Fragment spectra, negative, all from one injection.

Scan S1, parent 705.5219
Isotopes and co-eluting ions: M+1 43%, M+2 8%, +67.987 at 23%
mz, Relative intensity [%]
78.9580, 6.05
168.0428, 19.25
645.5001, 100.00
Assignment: [M+HCOO]- of SM 31:1;O2, C36H73N2O6P (rule-based lipid annotation). Only the total of carbons and double bonds is known. Observed at 7.1 min. CE 25.

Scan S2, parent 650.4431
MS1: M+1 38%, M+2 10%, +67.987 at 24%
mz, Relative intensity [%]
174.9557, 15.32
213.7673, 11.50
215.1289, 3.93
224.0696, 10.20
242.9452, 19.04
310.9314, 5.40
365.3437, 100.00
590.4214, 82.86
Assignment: Fragments are those of a lysophosphatidylcholine. Mass fits LPC 24:1, C32H64NO7P, as [M+HCOO]-. The chain is known only by its carbons and double bonds. Observed at 6.0 min. CE 25.

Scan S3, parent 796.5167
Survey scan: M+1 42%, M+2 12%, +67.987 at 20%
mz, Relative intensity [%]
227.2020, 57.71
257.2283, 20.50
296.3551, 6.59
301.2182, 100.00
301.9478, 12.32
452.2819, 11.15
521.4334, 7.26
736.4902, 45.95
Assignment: Lipid: PC 14:0_20:5 (C42H74NO8P, [M+HCOO]-). Observed at 7.4 min. CE 25.

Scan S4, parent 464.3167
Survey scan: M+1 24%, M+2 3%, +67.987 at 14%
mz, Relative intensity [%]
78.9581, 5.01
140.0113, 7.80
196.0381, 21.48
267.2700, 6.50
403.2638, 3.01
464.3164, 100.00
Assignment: Composition C23H47NO6P-; not identified further. Estimated probability 1.00. Observed at 3.3 min. CE 25.

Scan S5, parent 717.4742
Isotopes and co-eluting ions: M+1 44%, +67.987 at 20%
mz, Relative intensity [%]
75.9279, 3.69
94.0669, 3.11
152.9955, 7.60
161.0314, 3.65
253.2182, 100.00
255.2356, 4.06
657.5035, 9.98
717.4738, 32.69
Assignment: Head-group and chain ions give phosphatidylglycerol (or its isomer BMP): PG 16:1_16:1, C38H71O10P, [M-H]-. Observed at 7.3 min. CE 25.

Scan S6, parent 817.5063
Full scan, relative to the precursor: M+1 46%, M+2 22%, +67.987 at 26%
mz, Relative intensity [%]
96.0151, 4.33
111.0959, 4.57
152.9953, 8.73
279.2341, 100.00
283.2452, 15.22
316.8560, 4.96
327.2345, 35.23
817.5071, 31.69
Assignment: phosphatidylglycerol (or its isomer BMP); PG 18:2_22:6; C46H75O10P; [M-H]-. Chain lengths come from the fragments; sn-positions and double-bond positions are open. Observed at 6.9 min. CE 25.

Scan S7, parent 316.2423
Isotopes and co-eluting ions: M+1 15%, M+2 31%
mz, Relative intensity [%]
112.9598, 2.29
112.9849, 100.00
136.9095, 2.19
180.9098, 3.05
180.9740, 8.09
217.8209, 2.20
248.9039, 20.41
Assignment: Unknown. Observed at 2.9 min. CE 25.

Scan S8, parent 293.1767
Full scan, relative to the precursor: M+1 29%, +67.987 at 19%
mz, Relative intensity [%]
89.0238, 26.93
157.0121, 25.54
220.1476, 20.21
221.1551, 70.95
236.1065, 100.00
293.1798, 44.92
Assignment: Likely formula C17H26O4 ([M-H]-, ion C17H25O4-). Estimated probability 0.97. Observed at 4.3 min. CE 25.

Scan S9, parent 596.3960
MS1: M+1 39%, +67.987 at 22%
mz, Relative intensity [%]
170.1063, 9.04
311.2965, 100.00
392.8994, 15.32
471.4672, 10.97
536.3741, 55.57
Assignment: LPC 20:0, C28H58NO7P, [M+HCOO]-; lysophosphatidylcholine by its class-specific fragments. Branching and the place of the chain on the backbone are not determined. Observed at 4.0 min. CE 25.

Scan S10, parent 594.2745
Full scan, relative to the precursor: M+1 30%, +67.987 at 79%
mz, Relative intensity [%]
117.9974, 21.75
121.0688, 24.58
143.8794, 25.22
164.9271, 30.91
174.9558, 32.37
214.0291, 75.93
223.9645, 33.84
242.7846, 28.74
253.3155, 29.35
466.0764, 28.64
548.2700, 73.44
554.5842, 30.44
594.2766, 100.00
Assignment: No confident match or formula. Observed at 3.4 min. CE 25.

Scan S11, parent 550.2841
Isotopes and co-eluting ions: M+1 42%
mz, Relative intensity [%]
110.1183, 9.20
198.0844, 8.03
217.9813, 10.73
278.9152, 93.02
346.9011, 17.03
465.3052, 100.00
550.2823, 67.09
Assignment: Unknown. Observed at 3.7 min. CE 25.

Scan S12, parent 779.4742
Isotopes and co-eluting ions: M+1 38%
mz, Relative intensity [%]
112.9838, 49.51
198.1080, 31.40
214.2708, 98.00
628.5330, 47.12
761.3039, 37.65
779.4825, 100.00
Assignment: Not annotated. Observed at 6.9 min. CE 25.

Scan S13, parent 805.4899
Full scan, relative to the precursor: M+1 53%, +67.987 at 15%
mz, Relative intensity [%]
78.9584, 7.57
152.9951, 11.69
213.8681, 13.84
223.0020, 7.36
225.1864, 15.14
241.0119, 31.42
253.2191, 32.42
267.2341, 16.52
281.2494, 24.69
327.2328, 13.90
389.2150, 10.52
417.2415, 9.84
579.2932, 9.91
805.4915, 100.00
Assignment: Lipid: PI 32:2 (C41H75O13P, [M-H]-). Observed at 6.9 min. CE 25.

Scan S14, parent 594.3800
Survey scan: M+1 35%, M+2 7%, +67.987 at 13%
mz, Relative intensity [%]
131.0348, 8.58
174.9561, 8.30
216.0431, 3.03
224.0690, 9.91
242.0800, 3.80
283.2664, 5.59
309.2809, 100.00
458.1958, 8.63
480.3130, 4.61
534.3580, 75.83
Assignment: LPC 20:1, C28H56NO7P, [M+HCOO]-; lysophosphatidylcholine by its class-specific fragments. Observed at 2.8 min. CE 25.

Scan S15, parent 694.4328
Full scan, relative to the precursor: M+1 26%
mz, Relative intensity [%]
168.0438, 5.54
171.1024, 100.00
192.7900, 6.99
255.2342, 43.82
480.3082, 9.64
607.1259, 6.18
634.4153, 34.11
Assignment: Lipid PC 25:1;O (C33H64NO9P, [M+HCOO]-); chains and positions are not fixed. Estimated probability 0.98. Observed at 7.5 min. CE 25.

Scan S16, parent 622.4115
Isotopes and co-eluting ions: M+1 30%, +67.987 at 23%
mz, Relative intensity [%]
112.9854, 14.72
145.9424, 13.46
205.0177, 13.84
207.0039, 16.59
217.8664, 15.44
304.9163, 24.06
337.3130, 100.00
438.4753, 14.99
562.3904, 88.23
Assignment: Lipid: LPC 22:1 (C30H60NO7P, [M+HCOO]-). Observed at 4.0 min. CE 25.

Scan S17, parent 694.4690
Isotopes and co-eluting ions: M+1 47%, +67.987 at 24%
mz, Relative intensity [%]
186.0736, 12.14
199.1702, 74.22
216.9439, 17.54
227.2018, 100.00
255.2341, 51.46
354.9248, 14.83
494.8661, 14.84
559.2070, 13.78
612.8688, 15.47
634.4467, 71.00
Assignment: PC 12:0_14:0, C34H68NO8P, [M+HCOO]-; phosphatidylcholine by its class-specific fragments. Observed at 6.6 min. CE 25.

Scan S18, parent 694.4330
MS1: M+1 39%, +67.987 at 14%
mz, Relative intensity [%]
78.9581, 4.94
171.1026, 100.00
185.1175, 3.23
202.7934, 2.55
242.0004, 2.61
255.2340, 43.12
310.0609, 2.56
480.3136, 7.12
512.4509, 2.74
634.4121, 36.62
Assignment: Lipid PC 25:1;O (C33H64NO9P, [M+HCOO]-); chains and positions are not fixed. Estimated probability 0.99. Observed at 2.5 min. CE 25.

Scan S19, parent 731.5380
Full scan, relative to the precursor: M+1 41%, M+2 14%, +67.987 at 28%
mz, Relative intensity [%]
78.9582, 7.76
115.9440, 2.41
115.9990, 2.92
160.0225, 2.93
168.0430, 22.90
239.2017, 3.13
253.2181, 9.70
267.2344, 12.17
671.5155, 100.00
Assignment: Fragments are those of a sphingomyelin. Mass fits SM 33:2;O2, C38H75N2O6P, as [M+HCOO]-. Observed at 7.3 min. CE 25.

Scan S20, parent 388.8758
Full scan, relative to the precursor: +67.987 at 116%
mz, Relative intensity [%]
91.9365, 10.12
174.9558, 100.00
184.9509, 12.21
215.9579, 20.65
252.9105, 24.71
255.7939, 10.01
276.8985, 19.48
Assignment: Not annotated. Observed at 5.7 min. CE 25.

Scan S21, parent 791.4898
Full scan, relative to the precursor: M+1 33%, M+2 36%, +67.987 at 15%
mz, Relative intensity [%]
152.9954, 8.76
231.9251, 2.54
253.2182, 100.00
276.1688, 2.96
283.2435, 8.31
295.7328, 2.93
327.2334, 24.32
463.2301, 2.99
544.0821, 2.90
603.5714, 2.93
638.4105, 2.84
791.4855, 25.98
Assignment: Level 3: PG 16:1_22:6 | C44H73O10P | [M-H]-. Observed at 6.3 min. CE 25.

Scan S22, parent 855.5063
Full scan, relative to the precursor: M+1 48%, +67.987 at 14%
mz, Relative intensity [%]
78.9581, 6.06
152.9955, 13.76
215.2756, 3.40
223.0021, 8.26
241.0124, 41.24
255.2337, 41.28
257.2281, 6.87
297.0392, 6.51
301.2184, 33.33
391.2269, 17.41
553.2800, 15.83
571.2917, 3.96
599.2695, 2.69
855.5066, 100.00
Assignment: Head-group and chain ions give phosphatidylinositol: PI 16:0_20:5, C45H77O13P, [M-H]-. Observed at 7.4 min. CE 25.

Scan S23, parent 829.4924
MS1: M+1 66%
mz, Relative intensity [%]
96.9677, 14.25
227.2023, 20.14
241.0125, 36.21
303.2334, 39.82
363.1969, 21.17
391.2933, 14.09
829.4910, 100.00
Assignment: PI 14:0_20:4, C43H75O13P, [M-H]-; phosphatidylinositol by its class-specific fragments. Observed at 6.9 min. CE 25.

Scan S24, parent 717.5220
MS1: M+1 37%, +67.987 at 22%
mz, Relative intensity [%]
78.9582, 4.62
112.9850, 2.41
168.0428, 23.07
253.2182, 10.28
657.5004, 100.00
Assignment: Lipid: SM 32:2;O2 (C37H73N2O6P, [M+HCOO]-). Observed at 6.5 min. CE 25.

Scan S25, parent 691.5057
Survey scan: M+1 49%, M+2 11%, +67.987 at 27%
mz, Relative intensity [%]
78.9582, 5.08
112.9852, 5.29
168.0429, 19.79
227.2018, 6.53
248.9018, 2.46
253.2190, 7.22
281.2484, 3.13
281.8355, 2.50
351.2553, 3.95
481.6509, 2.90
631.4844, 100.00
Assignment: Lipid: SM 30:1;O2 (C35H71N2O6P, [M+HCOO]-). Observed at 6.3 min. CE 25.

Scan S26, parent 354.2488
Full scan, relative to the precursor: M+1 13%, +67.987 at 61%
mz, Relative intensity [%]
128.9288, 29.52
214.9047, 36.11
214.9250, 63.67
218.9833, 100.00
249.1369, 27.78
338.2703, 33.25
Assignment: Unknown. Observed at 2.8 min. CE 25.

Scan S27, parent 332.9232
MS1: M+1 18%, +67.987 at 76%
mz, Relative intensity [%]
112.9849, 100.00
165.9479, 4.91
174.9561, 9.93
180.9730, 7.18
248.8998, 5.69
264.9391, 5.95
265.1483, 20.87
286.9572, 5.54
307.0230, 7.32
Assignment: Unknown. Observed at 6.7 min. CE 25.

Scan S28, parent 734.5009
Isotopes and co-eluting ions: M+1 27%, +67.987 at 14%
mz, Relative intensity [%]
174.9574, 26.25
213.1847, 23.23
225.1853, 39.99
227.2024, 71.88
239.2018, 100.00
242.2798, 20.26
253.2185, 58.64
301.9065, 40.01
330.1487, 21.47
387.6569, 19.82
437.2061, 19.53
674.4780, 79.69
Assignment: PC 14:0_15:1, C37H72NO8P, [M+HCOO]-; phosphatidylcholine by its class-specific fragments. Observed at 7.5 min. CE 25.

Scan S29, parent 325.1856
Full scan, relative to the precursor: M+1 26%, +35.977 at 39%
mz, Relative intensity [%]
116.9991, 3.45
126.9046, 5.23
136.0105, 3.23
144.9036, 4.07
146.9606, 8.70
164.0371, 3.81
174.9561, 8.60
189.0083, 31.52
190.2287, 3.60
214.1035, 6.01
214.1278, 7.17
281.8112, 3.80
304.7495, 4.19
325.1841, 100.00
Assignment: Unknown. Observed at 6.6 min. CE 25.

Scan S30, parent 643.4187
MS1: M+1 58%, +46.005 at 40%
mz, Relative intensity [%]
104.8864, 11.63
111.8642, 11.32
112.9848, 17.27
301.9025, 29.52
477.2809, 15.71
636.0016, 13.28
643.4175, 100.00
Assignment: No confident match or formula. Observed at 6.8 min. CE 25.

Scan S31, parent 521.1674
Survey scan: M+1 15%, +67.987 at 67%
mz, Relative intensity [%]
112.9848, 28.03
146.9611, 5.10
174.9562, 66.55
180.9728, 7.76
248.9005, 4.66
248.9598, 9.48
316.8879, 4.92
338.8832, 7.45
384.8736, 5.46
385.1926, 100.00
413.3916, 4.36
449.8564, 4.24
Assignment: No annotation. Observed at 4.3 min. CE 25.

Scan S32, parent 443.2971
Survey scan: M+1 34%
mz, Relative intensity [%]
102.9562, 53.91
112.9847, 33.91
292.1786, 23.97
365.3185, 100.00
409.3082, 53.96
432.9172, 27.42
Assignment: Unassigned. Observed at 3.3 min. CE 25.

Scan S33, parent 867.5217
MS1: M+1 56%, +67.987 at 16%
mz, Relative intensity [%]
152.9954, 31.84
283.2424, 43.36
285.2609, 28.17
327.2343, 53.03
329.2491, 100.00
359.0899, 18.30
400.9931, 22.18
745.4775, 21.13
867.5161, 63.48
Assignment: [M-H]- of PG 22:5_22:6, C50H77O10P (rule-based lipid annotation). Observed at 7.1 min. CE 25.

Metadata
Source: Homo sapiens
Mass spectrometer: ABI Sciex 6600 TripleTOF
Genotype: circLARP2 knockout
Strain: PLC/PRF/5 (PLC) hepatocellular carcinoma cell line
Material: Cultured cells
Sample: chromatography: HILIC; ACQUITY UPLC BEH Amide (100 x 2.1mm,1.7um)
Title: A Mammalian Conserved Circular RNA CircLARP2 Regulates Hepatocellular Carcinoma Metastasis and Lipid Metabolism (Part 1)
